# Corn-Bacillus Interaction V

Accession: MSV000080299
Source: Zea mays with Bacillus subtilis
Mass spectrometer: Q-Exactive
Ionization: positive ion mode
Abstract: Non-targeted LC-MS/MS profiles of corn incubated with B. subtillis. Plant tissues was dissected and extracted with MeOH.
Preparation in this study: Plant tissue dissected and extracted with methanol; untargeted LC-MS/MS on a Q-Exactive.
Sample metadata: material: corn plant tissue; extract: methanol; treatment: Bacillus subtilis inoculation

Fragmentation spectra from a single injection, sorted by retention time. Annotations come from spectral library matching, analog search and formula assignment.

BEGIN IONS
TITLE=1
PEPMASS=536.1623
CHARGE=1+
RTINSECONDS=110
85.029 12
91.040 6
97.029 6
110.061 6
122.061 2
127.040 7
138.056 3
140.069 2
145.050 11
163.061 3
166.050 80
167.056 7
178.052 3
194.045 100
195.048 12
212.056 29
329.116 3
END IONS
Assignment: C21H30NO15+; most likely C21H29NO15 as [M+H]+. No structure assigned. Class: Benzoxazines.
Ranked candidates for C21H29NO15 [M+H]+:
- 14% DIBOA dihexose, COc1ccc2c(c1)OC(OC1OC(CO)C(O)C(OC3OC(CO)C(O)C(O)C3O)C1O)C(=O)N2O
- 4% COc1ccc2c(c1)OC(OC1OC(CO)C(OC3OC(CO)C(O)C(O)C3O)C(O)C1O)C(=O)N2O (in silico)
- 82% something else

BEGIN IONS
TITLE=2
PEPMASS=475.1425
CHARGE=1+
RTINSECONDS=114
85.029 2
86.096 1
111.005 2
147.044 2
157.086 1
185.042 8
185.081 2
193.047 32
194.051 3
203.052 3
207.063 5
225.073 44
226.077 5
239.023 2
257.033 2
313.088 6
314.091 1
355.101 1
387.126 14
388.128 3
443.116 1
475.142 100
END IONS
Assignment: C18H28NaO13+; most likely C18H28O13 as [M+Na]+. No structure assigned.

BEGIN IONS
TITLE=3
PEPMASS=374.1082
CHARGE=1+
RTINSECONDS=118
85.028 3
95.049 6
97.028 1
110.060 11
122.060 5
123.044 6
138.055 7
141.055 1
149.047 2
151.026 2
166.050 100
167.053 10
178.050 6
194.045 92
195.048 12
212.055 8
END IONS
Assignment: Level 3: C15H19NO10 | [M+H]+ | DIMBOA + O-Hex or isomer | COc1ccc2c(c1)OC(OC1OC(CO)C(O)C(O)C1O)C(=O)N2O

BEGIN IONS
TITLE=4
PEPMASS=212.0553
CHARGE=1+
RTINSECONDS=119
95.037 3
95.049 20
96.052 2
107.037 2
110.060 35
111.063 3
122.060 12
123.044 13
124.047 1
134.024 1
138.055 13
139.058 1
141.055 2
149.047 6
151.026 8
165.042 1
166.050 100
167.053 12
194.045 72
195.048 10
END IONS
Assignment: Ion formula C9H10NO5+; adduct and structure open. Class: Benzoxazines.

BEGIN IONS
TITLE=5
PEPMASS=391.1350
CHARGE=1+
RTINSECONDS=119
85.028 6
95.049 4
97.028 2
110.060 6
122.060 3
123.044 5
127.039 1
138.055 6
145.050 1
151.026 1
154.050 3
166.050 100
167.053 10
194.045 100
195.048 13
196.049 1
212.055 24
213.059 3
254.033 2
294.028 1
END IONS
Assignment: Assigned ions: 194.045 C9H8NO4+, 166.050 C8H8NO3+. DIMBOA + O-Hex, COc1ccc2c(c1)OC(OC1OC(CO)C(O)C(O)C1O)C(=O)N2O or a close isomer (C15H19NO10, [M+NH4]+). Class: Organooxygen compounds.
Ranked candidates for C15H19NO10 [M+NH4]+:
- 90% DIMBOA + O-Hex, COc1ccc2c(c1)OC(OC1OC(CO)C(O)C(O)C1O)C(=O)N2O
- 10% something else

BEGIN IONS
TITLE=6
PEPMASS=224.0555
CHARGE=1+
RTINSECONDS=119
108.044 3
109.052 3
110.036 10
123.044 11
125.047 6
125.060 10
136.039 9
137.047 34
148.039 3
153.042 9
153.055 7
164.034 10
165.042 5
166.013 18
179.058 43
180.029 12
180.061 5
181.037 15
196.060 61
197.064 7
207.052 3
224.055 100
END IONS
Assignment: Peaks explained: 196.060 C9H10NO4+, 180.029 C8H6NO4+, 166.013 C7H4NO4+. Ion formula C10H10NO5+; adduct and structure open. May be an in-source fragment.

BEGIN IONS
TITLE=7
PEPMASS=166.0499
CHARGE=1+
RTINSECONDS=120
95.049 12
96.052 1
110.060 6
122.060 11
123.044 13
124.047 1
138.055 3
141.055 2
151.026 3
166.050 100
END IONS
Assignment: [M+H]+ of C8H7NO3. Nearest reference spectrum Coixol, COc1ccc2[nH]c(=O)oc2c1; the fit is partial, so an isomer is as likely. Co-elutes with 3, which gives this ion as a fragment: possibly formed in the source.

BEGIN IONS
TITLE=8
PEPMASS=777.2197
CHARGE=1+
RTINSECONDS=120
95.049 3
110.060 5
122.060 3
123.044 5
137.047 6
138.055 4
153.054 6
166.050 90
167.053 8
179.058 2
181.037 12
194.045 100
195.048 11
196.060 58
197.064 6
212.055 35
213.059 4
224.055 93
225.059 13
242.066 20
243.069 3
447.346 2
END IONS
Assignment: Unassigned.

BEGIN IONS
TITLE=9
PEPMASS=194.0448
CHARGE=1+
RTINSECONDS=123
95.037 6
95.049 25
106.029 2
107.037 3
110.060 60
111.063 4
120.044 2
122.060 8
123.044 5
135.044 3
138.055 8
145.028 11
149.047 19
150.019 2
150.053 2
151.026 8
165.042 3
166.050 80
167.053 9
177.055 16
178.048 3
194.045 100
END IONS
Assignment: Fragments: 166.050 C8H8NO3+, 110.060 C6H8NO+. Ion formula C9H8NO4+; adduct and structure open. May be an in-source fragment.

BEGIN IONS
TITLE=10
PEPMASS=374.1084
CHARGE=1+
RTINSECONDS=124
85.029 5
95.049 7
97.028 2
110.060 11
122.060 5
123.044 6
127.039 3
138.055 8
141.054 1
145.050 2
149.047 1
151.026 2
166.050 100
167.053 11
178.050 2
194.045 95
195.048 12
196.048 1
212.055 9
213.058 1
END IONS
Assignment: Level 3: C15H19NO10 | [M+H]+ | DIMBOA + O-Hex or isomer | c1(OC)ccc2c(c1)OC(OC1OC(CO)C(O)C(O)C1O)C(=O)N2O

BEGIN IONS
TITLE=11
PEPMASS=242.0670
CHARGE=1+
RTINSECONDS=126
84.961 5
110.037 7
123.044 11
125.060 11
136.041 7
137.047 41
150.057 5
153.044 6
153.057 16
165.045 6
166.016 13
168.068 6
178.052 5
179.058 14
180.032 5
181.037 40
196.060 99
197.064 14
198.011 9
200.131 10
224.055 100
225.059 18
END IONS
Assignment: Assigned ions: 224.055 C10H10NO5+, 196.060 C9H10NO4+. C10H12NO6+; most likely C10H11NO6 as [M+H]+. No structure assigned.
Ranked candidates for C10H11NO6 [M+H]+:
- 15% 2,4-Dihydroxy-7,8-dimethoxy-2H-1,4-benzoxazin-3(4H)-one, COc1ccc2c(c1OC)OC(O)C(=O)N2O
- 8% 2,4-Dihydroxy-6,7-dimethoxy-2H-1,4-benzoxazin-3(4H)-one, COc1cc2c(cc1OC)N(O)C(=O)C(O)O2
- 4% COc1cc(CC(=O)O)c([N+](=O)[O-])cc1OC
- 73% something else

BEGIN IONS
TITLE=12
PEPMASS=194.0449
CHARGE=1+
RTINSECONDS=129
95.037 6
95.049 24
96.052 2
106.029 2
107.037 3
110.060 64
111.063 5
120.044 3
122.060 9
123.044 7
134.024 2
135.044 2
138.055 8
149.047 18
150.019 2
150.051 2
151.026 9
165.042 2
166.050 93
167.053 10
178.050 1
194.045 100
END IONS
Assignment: Ion formula C9H8NO4+; adduct and structure open.

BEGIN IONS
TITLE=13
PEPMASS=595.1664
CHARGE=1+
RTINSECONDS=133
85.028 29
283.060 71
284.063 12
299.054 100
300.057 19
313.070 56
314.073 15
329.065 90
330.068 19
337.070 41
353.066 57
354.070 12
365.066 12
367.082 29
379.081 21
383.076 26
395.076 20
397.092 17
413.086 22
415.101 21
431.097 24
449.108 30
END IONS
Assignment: Level 3: related to the [M+H-H2O]+ ion of Neoeriocitrin, CC1OC(OC2C(Oc3cc(O)c4c(c3)OC(c3ccc(O)c(O)c3)CC4=O)OC(CO)C(O)C2O)C(O)C(O)C1O, with +O (+15.9949 Da). Ion formula C27H31O15+. Probably an extra oxygen (hydroxylated or oxidized form); the site is not known. The scaffold is a hypothesis.

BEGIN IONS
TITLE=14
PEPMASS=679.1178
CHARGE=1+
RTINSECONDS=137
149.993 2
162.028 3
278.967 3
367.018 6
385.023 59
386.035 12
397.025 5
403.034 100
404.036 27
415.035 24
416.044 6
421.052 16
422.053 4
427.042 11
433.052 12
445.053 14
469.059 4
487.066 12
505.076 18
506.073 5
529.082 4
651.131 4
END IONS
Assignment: Unknown.

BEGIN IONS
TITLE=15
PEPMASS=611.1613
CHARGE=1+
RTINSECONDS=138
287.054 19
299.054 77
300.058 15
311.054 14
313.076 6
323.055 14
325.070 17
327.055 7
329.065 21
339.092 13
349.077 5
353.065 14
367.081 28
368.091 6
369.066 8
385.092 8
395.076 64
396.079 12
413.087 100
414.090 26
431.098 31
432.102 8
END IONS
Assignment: Ion formula C27H31O16+; adduct and structure open. Class: Flavonoids.

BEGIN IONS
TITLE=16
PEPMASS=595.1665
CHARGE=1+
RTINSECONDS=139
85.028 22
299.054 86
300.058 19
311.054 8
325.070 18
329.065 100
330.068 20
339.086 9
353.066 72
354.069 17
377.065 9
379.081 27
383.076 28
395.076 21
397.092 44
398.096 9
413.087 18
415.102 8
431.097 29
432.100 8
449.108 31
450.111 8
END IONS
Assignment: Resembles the [M+H-H2O]+ spectrum of Neoeriocitrin (CC1OC(OC2C(Oc3cc(O)c4c(c3)OC(c3ccc(O)c(O)c3)CC4=O)OC(CO)C(O)C2O)C(O)C(O)C1O, m/z 579.1708); the precursor differs by +O. Ion formula C27H31O15+. Most simply an extra oxygen (hydroxylated or oxidized form), position undetermined. The scaffold is a hypothesis.

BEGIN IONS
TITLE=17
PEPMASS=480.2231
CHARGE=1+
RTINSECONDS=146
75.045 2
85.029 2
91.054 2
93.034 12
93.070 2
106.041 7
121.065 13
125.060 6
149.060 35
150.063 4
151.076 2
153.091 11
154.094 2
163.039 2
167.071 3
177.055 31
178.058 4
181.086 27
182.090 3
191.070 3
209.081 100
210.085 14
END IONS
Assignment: Peaks explained: 209.081 C11H13O4+, 181.086 C10H13O3+, 177.055 C10H9O3+, 149.060 C9H9O2+, 121.065 C8H9O+, 93.034 C6H5O+. C24H34NO9+; most likely C24H30O9 as [M+NH4]+. No structure assigned.

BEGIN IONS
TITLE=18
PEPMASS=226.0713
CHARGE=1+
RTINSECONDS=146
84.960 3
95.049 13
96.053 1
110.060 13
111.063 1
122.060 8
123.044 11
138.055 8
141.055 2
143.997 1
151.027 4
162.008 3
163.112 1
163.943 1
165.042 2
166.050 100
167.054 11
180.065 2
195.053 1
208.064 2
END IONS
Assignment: Fragment formulas: 166.050 C8H8NO3+, 110.060 C6H8NO+. Ion formula C10H12NO5+; adduct and structure open.

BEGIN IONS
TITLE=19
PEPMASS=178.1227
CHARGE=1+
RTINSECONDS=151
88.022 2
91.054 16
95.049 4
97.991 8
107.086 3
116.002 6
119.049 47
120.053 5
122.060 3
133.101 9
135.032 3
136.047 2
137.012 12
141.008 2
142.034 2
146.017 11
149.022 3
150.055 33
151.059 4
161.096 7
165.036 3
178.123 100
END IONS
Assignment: Ion formula C11H16NO+; adduct and structure open.

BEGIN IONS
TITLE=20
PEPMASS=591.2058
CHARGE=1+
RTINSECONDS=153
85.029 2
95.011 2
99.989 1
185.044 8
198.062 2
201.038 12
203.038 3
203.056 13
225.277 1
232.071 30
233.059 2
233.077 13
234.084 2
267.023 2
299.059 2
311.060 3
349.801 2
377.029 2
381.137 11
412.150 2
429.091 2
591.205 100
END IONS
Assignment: Fragments: 203.056 C8H11O6+, 201.038 C6H10NaO6+. C27H36NaO13+; most likely C27H36O13 as [M+Na]+. No structure assigned.
Ranked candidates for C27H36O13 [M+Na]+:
- 46% Guaiacylglycerol beta-sinapyl ether 7-O-glucoside, COc1cc(C(OC2OC(CO)C(O)C(O)C2O)C(CO)Oc2c(OC)cc(C=CCO)cc2OC)ccc1O
- 13% COc1cc(C=CCO)ccc1OC(CO)C(OC1OC(CO)C(O)C(O)C1O)c1cc(OC)c(O)c(OC)c1
- 6% Citrusin B, COc1cc(C(O)C(CO)Oc2c(OC)cc(C=CCO)cc2OC)ccc1OC1OC(CO)C(O)C(O)C1O
- 35% something else

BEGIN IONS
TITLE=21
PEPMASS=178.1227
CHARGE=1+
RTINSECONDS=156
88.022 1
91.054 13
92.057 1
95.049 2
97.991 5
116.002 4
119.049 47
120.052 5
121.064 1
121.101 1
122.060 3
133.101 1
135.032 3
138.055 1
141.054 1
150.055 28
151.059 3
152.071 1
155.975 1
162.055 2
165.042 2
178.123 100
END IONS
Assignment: Ion formula C11H16NO+; adduct and structure open.

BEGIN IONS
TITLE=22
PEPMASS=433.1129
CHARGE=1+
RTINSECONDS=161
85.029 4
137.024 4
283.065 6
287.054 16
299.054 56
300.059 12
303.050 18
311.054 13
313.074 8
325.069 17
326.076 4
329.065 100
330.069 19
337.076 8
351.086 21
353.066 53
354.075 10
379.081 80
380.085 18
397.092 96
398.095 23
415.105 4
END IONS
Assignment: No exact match. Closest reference: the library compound, O=C1c2c(O)cc(O)cc2OC(c2ccc(O)c(OC3OC(CO)C(O)C(O)C3O)c2)C1O ([M+H-H2O]+ 449.1078), shifted by -15.9949 (-O). That gives C21H21O10+. The formula is firmer than the structure.

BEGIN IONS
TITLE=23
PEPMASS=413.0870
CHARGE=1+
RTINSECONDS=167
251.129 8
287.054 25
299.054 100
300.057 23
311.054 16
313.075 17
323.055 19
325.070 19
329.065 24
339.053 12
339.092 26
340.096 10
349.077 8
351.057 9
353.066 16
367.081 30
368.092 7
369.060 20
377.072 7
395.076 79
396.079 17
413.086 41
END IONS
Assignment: Ion formula C21H17O9+; adduct and structure open.

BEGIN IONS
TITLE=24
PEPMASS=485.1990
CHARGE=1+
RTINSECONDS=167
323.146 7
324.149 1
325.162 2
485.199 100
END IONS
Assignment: Ion formula C21H34NaO11+; adduct and structure open.

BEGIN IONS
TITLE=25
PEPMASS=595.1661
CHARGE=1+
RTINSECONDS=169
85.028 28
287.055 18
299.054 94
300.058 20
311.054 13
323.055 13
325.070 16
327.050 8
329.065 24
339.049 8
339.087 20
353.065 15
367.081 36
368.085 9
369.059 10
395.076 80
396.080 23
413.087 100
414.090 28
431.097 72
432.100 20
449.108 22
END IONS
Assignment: Ion formula C27H31O15+; adduct and structure open.
